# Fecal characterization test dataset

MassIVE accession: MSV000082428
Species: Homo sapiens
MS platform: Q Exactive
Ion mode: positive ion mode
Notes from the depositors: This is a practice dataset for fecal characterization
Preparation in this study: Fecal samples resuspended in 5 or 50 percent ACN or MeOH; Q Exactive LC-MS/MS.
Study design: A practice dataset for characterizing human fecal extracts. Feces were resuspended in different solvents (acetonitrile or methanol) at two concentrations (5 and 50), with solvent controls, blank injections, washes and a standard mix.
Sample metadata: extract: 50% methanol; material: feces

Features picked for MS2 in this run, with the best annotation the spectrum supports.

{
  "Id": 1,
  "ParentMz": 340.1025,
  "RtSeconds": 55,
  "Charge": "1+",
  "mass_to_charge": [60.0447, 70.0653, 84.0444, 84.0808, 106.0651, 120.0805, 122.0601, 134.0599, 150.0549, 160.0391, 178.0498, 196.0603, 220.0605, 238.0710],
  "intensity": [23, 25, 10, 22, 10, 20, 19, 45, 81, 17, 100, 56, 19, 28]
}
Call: Fragment formulas: 238.0710 C11H12NO5+, 196.0603 C9H10NO4+, 178.0498 C9H8NO3+, 150.0549 C8H8NO2+, 134.0599 C8H8NO+, 70.0653 C4H8N+. The ion is C15H18NO8+. Confidence 0.96.

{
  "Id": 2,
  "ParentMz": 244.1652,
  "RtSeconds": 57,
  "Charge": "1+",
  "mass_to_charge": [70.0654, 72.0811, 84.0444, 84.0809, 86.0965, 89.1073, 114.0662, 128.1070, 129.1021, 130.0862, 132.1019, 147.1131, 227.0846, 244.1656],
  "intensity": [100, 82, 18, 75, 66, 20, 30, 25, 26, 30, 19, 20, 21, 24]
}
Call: Fragment formulas: 84.0809 C5H10N+, 72.0811 C4H10N+, 70.0654 C4H8N+. Ion C11H22N3O3+, likely [M+H]+ of C11H21N3O3; structure open. Class: Carboxylic acids and derivatives. Confidence 0.82.

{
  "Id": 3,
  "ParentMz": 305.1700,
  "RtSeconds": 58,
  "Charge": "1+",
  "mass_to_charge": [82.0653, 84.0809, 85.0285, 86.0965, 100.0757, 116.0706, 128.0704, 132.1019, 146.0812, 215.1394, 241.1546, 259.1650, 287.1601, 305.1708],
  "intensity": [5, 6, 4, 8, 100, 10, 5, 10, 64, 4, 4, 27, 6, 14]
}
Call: Fragment formulas: 259.1650 C12H23N2O4+, 146.0812 C6H12NO3+, 132.1019 C6H14NO2+, 116.0706 C5H10NO2+, 100.0757 C5H10NO+, 86.0965 C5H12N+. Ion C13H25N2O6+, likely [M+H]+ of C13H24N2O6; structure open. Class: Carboxylic acids and derivatives. Confidence 0.99.
Chance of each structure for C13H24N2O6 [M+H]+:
CCC(C)C(NC(=O)C(NC(C)C(=O)O)C(C)O)C(=O)O (in silico) 5%
CCC(C)C(NC(=O)C(C)NC(C(=O)O)C(C)O)C(=O)O (in silico) 5%
other 90%

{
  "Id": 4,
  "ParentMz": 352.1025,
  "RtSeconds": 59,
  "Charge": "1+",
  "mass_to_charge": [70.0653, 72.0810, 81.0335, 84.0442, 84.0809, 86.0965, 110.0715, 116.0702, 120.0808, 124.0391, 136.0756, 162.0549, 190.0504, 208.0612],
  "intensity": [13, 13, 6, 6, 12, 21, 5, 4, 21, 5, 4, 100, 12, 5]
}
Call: Fragment formulas: 162.0549 C9H8NO2+, 120.0808 C8H10N+, 86.0965 C5H12N+, 84.0809 C5H10N+, 72.0810 C4H10N+, 70.0653 C4H8N+. The ion is C16H18NO8+. Confidence 0.99.

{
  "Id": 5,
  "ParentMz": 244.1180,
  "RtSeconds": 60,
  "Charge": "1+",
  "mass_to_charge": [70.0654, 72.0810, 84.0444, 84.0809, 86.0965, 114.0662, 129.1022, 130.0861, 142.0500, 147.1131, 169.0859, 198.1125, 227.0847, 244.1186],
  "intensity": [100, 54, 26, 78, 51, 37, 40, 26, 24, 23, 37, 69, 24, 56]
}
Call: Fragments: 198.1125 C10H16NO3+, 84.0809 C5H10N+, 70.0654 C4H8N+. The ion is C11H18NO5+. Class: Carboxylic acids and derivatives. Confidence 1.00.

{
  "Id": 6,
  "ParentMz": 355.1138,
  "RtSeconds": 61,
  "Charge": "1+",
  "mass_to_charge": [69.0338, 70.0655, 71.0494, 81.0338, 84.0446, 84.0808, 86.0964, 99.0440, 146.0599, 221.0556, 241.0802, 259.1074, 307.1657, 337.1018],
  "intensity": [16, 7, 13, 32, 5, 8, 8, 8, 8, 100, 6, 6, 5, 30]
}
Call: Peaks explained: 337.1018 C15H17N2O7+, 221.0556 C10H9N2O4+, 81.0338 C5H5O+, 69.0338 C4H5O+. Ion C15H19N2O8+, likely [M+H]+ of C15H18N2O8; structure open. Confidence 0.93.

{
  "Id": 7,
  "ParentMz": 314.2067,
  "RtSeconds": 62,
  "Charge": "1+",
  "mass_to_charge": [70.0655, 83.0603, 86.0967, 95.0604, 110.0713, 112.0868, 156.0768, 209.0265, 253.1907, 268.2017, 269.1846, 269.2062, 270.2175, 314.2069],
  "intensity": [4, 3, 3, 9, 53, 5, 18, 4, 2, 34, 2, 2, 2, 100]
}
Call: Peaks explained: 268.2017 C14H26N3O2+, 110.0713 C5H8N3+. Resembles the [M+H]+ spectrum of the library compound (CCCCCCCCC(=O)NC(Cc1c[nH]cn1)C(=O)O, m/z 296.1969); the precursor differs by +H2O. That gives C15H28N3O4+. Likely change: water added: a hydrated form, or a less dehydrated ion of the same compound. Treat the relationship as a lead only.

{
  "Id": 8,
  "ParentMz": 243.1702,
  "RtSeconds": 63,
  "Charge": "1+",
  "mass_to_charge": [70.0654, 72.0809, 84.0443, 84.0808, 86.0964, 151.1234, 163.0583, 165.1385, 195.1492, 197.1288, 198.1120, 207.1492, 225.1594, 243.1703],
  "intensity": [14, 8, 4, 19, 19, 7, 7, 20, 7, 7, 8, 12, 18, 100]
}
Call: Fragment formulas: 225.1594 C12H21N2O2+, 207.1492 C12H19N2O+, 165.1385 C10H17N2+, 86.0964 C5H12N+, 84.0808 C5H10N+, 70.0654 C4H8N+. The ion is C12H23N2O3+. Confidence 0.99.

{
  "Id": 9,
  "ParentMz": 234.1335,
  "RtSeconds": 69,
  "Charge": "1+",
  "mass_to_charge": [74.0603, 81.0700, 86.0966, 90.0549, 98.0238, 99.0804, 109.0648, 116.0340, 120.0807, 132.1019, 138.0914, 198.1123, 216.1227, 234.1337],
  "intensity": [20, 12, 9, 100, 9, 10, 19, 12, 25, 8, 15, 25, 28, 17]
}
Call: Fragments: 216.1227 C10H18NO4+, 90.0549 C3H8NO2+. Ion C10H20NO5+, likely [M+H]+ of C10H19NO5; structure open. Confidence 0.95.
Chance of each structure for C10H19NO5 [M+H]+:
CC(O)C(C)(C)C(O)C(=O)NCCC(=O)O 20%
CCC(C)(CO)C(O)C(=O)NCCC(=O)O (in silico) 10%
CC(C)(CCO)C(O)C(=O)NCCC(=O)O 3%
other 67%

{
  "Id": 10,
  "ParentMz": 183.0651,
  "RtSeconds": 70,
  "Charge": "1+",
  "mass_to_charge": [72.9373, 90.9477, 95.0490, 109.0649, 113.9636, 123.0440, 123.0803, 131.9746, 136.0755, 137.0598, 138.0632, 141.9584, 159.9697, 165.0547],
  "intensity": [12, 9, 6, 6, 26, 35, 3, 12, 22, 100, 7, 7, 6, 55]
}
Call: Assigned ions: 165.0547 C9H9O3+, 137.0598 C8H9O2+, 123.0440 C7H7O2+. Ion C9H11O4+, likely [M+H]+ of C9H10O4; structure open. Confidence 0.93.
Chance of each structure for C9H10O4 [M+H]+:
Hydroxyphenyllactic acid, O=C(O)C(O)Cc1ccc(O)cc1 11%
3,5-Dihydroxyphenylpropionoic acid, O=C(O)CCc1cc(O)cc(O)c1 8%
O=C(O)CCc1ccc(O)cc1O 6%
Dihydrocaffeic acid, O=C(O)CCc1ccc(O)c(O)c1 5%
Dictyofuran A, Cc1cc2c(o1)CC(O)C(O)C2=O 4%
other 66%

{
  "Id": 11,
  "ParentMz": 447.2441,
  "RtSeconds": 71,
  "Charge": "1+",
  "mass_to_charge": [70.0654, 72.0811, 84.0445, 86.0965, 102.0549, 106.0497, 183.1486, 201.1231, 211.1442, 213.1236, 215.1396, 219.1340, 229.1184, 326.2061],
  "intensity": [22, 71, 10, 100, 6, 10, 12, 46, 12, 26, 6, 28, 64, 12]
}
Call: Fragments: 229.1184 C10H17N2O4+, 219.1340 C9H19N2O4+, 213.1236 C10H17N2O3+, 201.1231 C9H17N2O3+, 86.0965 C5H12N+, 72.0811 C4H10N+. Ion C19H35N4O8+, likely [M+H]+ of C19H34N4O8; structure open. Class: Polypeptides. Confidence 0.97.
Chance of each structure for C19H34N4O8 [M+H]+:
CCC(C)C(NC(=O)C(CCC(=O)O)NC(=O)C(N)C(C)C)C(=O)NC(CO)C(=O)O (in silico) 16%
other 84%

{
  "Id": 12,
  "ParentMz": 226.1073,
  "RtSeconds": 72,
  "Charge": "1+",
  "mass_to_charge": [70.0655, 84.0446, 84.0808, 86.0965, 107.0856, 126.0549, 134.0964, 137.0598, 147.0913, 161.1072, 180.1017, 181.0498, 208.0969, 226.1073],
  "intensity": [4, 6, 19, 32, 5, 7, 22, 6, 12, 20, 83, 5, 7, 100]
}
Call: Fragments: 208.0969 C11H14NO3+, 180.1017 C10H14NO2+, 134.0964 C9H12N+, 126.0549 C6H8NO2+, 86.0965 C5H12N+, 84.0808 C5H10N+. Ion C11H16NO4+, likely [M+H]+ of C11H15NO4; structure open. Class: Carboxylic acids and derivatives. Confidence 0.92.

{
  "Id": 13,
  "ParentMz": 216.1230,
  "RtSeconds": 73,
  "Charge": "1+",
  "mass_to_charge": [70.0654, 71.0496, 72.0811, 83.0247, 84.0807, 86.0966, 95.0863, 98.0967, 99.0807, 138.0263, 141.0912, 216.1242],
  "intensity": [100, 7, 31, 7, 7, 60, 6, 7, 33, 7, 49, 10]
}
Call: Peaks explained: 141.0912 C8H13O2+, 99.0807 C6H11O+, 86.0966 C5H12N+, 70.0654 C4H8N+. The ion is C10H18NO4+. Class: Carboxylic acids and derivatives. Confidence 0.98.

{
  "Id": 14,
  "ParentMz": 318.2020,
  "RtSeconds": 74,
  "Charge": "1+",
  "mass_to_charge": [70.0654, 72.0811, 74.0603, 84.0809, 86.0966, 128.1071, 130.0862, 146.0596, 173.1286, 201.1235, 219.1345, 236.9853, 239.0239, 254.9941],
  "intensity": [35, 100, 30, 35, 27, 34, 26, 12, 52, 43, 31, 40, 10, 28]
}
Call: Ion C14H28N3O5+, likely [M+H]+ of C14H27N3O5; structure open. Confidence 0.95.
Chance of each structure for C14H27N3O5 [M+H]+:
Val-Thr-Val, CC(C)C(N)C(=O)NC(C(=O)NC(C(=O)O)C(C)C)C(C)O 49%
other 51%

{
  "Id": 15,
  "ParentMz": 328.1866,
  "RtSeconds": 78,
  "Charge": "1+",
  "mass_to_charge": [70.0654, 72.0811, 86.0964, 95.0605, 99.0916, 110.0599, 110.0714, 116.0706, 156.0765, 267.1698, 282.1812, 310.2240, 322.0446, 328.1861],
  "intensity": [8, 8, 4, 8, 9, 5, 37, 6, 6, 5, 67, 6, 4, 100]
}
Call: Assigned ions: 282.1812 C14H24N3O3+, 110.0714 C5H8N3+. Ion C15H26N3O5+, likely [M+H]+ of C15H25N3O5; structure open. Class: Carboxylic acids and derivatives. Confidence 0.87.
Chance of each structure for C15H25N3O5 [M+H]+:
O=C(CCCCCCC(O)CO)NC(Cc1cnc[nH]1)C(=O)O (in silico) 11%
other 89%

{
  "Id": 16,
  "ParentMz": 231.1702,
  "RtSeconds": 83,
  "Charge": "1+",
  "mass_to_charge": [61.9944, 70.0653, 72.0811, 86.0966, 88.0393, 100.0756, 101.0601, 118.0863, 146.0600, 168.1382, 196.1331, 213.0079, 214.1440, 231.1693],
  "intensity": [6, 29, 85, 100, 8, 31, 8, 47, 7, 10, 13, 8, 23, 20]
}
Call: Fragments: 214.1440 C11H20NO3+, 118.0863 C5H12NO2+, 100.0756 C5H10NO+, 86.0966 C5H12N+, 72.0811 C4H10N+, 70.0653 C4H8N+. Ion C11H23N2O3+, likely [M+H]+ of C11H22N2O3; structure open. Class: Carboxylic acids and derivatives. Confidence 0.96.

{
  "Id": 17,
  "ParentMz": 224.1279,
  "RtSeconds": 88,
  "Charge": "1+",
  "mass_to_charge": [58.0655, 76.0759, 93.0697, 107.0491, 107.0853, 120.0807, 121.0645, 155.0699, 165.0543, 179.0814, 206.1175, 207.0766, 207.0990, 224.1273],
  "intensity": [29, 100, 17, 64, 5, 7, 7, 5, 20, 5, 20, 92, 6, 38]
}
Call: Assigned ions: 206.1175 C12H16NO2+, 165.0543 C9H9O3+, 107.0491 C7H7O+, 93.0697 C7H9+, 76.0759 C3H10NO+, 58.0655 C3H8N+. The ion is C12H18NO3+. Class: Phenols. Confidence 1.00.

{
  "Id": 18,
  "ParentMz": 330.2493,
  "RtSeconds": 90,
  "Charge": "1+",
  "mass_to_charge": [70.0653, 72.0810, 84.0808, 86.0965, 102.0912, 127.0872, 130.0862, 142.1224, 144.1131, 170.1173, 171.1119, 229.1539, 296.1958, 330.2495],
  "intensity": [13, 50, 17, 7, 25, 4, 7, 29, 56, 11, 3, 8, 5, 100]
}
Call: Fragments: 144.1131 C6H14N3O+, 142.1224 C8H16NO+, 72.0810 C4H10N+. Ion formula probably C15H32N5O3+. Class: Carboxylic acids and derivatives. Confidence 0.75.

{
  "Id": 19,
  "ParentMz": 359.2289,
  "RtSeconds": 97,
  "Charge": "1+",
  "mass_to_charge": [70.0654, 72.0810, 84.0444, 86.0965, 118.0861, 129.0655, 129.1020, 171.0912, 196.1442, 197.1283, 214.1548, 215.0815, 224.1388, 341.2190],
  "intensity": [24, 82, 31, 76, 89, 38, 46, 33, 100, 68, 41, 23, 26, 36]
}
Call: Main product ions: 197.1283 C10H17N2O2+, 196.1442 C10H18N3O+, 129.1020 C6H13N2O+, 118.0861 C5H12NO2+, 86.0965 C5H12N+, 72.0810 C4H10N+. Ion C16H31N4O5+, likely [M+H]+ of C16H30N4O5; structure open. Confidence 0.98.
Chance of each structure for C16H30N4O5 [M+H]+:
Gln-Leu-Val, CC(C)CC(NC(=O)C(N)CCC(N)=O)C(=O)NC(C(=O)O)C(C)C 12%
Gln-Ile-Val, CCC(C)C(NC(=O)C(N)CCC(N)=O)C(=O)NC(C(=O)O)C(C)C 8%
other 80%

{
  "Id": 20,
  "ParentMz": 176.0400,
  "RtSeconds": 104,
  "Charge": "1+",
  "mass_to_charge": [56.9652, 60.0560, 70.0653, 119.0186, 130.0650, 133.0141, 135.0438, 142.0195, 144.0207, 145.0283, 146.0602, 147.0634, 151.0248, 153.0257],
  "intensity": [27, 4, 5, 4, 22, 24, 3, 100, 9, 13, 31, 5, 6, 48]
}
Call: No confident match or formula.

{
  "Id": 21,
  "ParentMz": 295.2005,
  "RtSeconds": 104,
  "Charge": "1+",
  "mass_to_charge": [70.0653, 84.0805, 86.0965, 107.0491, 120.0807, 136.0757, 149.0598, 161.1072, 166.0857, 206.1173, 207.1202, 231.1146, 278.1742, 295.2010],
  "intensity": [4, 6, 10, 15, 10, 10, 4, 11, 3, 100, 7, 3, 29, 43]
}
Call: Assigned ions: 278.1742 C16H24NO3+, 206.1173 C12H16NO2+, 161.1072 C10H13N2+, 136.0757 C8H10NO+, 107.0491 C7H7O+, 86.0965 C5H12N+. The ion is C16H27N2O3+. Confidence 0.99.

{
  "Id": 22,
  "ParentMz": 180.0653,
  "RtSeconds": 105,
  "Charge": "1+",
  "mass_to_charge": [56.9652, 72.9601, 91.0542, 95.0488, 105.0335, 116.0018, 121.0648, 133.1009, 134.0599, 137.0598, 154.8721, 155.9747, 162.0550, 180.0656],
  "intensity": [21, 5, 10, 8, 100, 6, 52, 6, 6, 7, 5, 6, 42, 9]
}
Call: Main product ions: 121.0648 C8H9O+, 105.0335 C7H5O+. Ion C9H10NO3+, likely [M+H]+ of C9H9NO3; structure open. Confidence 0.97.
Chance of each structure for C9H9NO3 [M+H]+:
Hippuric acid, O=C(O)CNC(=O)c1ccccc1 43%
other 57%

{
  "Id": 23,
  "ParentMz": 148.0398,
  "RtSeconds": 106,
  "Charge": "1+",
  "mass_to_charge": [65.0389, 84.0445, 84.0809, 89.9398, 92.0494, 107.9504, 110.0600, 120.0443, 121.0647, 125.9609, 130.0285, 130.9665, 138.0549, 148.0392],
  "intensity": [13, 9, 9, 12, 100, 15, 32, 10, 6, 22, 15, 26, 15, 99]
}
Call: Fragment formulas: 120.0443 C7H6NO+, 92.0494 C6H6N+, 65.0389 C5H5+. The ion is C8H6NO2+. Confidence 0.99.
Chance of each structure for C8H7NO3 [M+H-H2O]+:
Formylanthranilic acid, O=CNc1ccccc1C(=O)O 24%
Isatinic acid, Nc1ccccc1C(=O)C(=O)O 3%
other 73%

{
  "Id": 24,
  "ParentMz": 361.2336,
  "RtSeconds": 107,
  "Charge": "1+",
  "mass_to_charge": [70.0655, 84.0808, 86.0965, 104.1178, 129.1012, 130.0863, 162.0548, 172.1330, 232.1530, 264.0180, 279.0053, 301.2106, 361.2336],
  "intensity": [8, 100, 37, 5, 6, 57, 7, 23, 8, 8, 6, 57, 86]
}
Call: Fragment formulas: 172.1330 C9H18NO2+, 162.0548 C9H8NO2+, 130.0863 C6H12NO2+, 86.0965 C5H12N+, 84.0808 C5H10N+, 70.0655 C4H8N+. Ion C17H33N2O6+, likely [M+H]+ of C17H32N2O6; structure open. Class: Carboxylic acids and derivatives. Confidence 0.94.

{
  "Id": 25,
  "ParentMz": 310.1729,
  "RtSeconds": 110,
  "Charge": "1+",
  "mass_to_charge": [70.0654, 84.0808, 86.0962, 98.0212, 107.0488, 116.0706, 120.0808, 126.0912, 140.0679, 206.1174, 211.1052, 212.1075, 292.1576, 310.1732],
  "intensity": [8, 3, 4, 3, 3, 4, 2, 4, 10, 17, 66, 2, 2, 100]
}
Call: Assigned ions: 211.1052 C8H16N2NaO3+, 206.1174 C12H16NO2+, 140.0679 C5H11NNaO2+, 70.0654 C4H8N+. Ion C13H25N3NaO4+, likely [M+Na]+ of C13H25N3O4; structure open. Class: Polypeptides. Confidence 0.95.

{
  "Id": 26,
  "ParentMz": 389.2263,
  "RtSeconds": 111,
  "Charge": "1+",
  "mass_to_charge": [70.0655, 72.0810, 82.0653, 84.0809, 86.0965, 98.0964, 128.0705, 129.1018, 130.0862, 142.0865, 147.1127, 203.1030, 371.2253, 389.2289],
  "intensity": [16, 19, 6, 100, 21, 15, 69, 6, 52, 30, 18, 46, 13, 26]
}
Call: Assigned ions: 128.0705 C6H10NO2+, 84.0809 C5H10N+. Ion C18H33N2O7+, likely [M+H]+ of C18H32N2O7; structure open. Class: Carboxylic acids and derivatives. Confidence 0.94.

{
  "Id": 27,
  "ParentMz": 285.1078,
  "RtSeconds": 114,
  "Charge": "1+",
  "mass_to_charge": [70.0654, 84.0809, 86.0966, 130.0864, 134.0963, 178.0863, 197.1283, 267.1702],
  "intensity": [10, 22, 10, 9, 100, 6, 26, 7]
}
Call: Assigned ions: 197.1283 C10H17N2O2+, 134.0963 C9H12N+, 86.0966 C5H12N+, 84.0809 C5H10N+. Ion C12H17N2O6+; neutral C12H16N2O6, RDBE 6; structure open.

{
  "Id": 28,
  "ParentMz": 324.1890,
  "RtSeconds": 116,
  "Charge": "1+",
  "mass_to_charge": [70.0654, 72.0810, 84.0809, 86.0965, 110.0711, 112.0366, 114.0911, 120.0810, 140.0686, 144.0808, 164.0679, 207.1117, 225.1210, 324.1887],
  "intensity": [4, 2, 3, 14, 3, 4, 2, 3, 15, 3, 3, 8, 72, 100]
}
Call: Peaks explained: 225.1210 C9H18N2NaO3+, 140.0686 C5H11NNaO2+. Ion C14H27N3NaO4+, likely [M+Na]+ of C14H27N3O4; structure open. Confidence 0.96.
Chance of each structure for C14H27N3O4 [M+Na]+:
Leu-Ala-Val, CC(C)CC(N)C(=O)NC(C)C(=O)NC(C(=O)O)C(C)C 8%
Ile-Ala-Val, CCC(C)C(N)C(=O)NC(C)C(=O)NC(C(=O)O)C(C)C 7%
Ala-Leu-Val, CC(C)CC(NC(=O)C(C)N)C(=O)NC(C(=O)O)C(C)C 6%
Ala-Ile-Val, CCC(C)C(NC(=O)C(C)N)C(=O)NC(C(=O)O)C(C)C 5%
other 74%

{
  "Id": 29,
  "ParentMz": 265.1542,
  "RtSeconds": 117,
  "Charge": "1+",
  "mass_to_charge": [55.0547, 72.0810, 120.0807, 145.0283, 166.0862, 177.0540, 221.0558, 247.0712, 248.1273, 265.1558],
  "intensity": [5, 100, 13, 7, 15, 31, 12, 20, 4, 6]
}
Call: Assigned ions: 177.0540 C10H9O3+, 166.0862 C9H12NO2+, 72.0810 C4H10N+. [M+H]+ of C14H20N2O3: Feruloylputrescine, COc1cc(C=CC(=O)NCCCCN)ccc1O. Class: Cinnamic acids and derivatives. Confidence 0.90.
Chance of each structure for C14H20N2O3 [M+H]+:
Feruloylputrescine, COc1cc(C=CC(=O)NCCCCN)ccc1O 90%
other 10%

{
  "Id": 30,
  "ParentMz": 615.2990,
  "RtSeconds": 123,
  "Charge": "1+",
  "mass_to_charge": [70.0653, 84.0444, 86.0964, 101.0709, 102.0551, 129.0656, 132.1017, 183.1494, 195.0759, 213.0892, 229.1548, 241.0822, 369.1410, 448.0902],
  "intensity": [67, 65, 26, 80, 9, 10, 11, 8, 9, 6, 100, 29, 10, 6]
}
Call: Peaks explained: 229.1548 C11H21N2O3+, 101.0709 C4H9N2O+. Ion C26H43N6O11+, likely [M+H]+ of C26H42N6O11; structure open. Confidence 0.92.

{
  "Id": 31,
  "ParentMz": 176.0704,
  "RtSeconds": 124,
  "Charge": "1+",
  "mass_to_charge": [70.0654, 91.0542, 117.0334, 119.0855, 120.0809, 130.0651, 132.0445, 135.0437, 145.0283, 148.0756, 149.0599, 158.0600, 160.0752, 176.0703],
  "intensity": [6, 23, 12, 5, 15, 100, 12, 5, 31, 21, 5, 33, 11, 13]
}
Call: Peaks explained: 158.0600 C10H8NO+, 145.0283 C9H5O2+, 130.0651 C9H8N+. The ion is C10H10NO2+. Confidence 1.00.

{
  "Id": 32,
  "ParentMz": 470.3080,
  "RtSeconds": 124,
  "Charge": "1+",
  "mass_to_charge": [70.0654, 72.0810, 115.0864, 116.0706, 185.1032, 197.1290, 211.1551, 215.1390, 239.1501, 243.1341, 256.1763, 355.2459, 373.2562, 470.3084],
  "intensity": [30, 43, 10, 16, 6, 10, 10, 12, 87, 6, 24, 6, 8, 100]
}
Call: Fragments: 239.1501 C11H19N4O2+, 72.0810 C4H10N+, 70.0654 C4H8N+. Ion C21H40N7O5+, likely [M+H]+ of C21H39N7O5; structure open. Class: Polypeptides. Confidence 0.96.
Chance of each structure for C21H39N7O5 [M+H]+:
CC(C)C(N)C(=O)NC(CCCNC(=N)N)C(=O)NC(C(=O)N1CCCC1C(=O)O)C(C)C (in silico) 15%
other 85%

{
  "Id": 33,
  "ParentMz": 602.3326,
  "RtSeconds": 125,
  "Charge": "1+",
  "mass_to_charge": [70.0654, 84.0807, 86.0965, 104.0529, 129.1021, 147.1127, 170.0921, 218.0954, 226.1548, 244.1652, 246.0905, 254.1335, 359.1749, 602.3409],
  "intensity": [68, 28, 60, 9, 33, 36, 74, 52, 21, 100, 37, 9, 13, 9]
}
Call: Main product ions: 244.1652 C11H22N3O3+, 170.0921 C7H12N3O2+, 147.1127 C6H15N2O2+, 129.1021 C6H13N2O+, 86.0965 C5H12N+, 70.0654 C4H8N+. Ion C26H48N7O7S+, likely [M+H]+ of C26H47N7O7S; structure open. Class: Polypeptides. Confidence 0.99.
